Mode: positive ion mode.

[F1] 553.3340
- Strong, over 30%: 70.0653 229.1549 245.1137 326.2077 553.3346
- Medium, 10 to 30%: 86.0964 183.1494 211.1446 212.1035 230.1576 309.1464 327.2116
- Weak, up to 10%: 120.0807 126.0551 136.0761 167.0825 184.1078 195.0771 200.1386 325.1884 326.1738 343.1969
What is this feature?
C26H45N6O7+; most likely C26H44N6O7 as [M+H]+. No structure assigned. Class: Polypeptides. Estimated probability 0.99. Retention time: 273 s.
Peak formulas, by exact mass: 553.3346 C26H45N6O7+ (precursor) | 343.1969 C15H27N4O5+ | 326.2077 C16H28N3O4+ | 229.1549 C11H21N2O3+ | 212.1035 C9H14N3O3+ | 211.1446 C11H19N2O2+ | 200.1386 C9H18N3O2+ | 195.0771 C9H11N2O3+ | 184.1078 C8H14N3O2+ | 183.1494 C10H19N2O+ | 136.0761 C8H10NO+ | 126.0551 C6H8NO2+ | 120.0807 C8H10N+ | 86.0964 C5H12N+ | 70.0653 C4H8N+

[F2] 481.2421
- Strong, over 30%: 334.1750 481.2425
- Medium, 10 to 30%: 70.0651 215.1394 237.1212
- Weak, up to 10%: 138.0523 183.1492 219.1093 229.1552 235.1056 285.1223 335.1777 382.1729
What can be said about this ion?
C24H34N4NaO5+; most likely C24H34N4O5 as [M+Na]+. No structure assigned. Estimated probability 0.91. Retention time: 271 s.
Peak formulas, by exact mass: 481.2425 C24H34N4NaO5+ (precursor) | 382.1729 C19H25N3NaO4+ loss of C5H9NO | 285.1223 C16H17N2O3+ loss of C8H17N2NaO2 | 237.1212 C10H18N2NaO3+ | 235.1056 C10H16N2NaO3+ | 215.1394 C10H19N2O3+ | 183.1492 C10H19N2O+ | 138.0523 C5H9NNaO2+ | 70.0651 C4H8N+
Chance of each structure for C24H34N4O5 [M+Na]+: CC(C)C(N)C(=O)N1CCCC1C(=O)N1CCCC1C(=O)NC(Cc1ccccc1)C(=O)O (in silico), p=0.17 | none of these, p=0.83

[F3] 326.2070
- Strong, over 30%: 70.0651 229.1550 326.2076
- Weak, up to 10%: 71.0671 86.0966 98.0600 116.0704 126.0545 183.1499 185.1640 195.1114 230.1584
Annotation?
Composition C16H28N3O4+; not identified further. Possibly formed in the source. Estimated probability 1.00. Retention time: 272 s.
Peak formulas, by exact mass: 326.2076 C16H28N3O4+ (precursor) | 229.1550 C11H21N2O3+ loss of C5H7NO | 185.1640 C10H21N2O+ loss of C6H7NO3 | 183.1499 C10H19N2O+ loss of C6H9NO3 | 126.0545 C6H8NO2+ | 116.0704 C5H10NO2+ | 98.0600 C5H8NO+ | 86.0966 C5H12N+ | 70.0651 C4H8N+

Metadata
Organism or sample type: Burkholderia
Acquired on: impact
Time: 24 h
Medium: LB
Strain: Burkholderia multivorans CF-1
Extract: solid-phase extraction
Data set: Burkholderia trimethoprim LB
